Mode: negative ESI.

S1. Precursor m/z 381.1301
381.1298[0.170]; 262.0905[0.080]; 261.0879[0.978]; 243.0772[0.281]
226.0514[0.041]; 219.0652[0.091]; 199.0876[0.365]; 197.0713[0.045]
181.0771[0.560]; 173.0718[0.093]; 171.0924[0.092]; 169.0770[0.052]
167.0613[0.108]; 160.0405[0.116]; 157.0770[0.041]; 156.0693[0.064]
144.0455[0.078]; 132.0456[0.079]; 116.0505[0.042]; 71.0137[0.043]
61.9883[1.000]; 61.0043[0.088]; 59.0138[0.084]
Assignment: Composition C17H21N2O8-; not identified further. CE 27.5.

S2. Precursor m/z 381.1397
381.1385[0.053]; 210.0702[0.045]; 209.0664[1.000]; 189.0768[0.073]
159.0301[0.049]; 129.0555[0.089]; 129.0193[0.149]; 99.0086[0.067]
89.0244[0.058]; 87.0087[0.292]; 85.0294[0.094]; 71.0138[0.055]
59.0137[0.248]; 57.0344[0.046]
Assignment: C15H25O11-; most likely C15H26O11 as [M-H]-. No structure assigned. CE 27.5.

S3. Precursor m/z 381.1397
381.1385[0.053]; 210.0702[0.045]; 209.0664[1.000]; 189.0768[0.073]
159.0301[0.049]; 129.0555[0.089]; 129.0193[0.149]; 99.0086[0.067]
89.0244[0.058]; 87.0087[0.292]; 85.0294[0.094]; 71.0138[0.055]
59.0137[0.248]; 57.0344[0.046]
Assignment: C15H25O11-; most likely C15H26O11 as [M-H]-. No structure assigned. CE 27.5.

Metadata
Organism listed for the study: Bletilla striata
Instrument: Q Exactive
Dataset: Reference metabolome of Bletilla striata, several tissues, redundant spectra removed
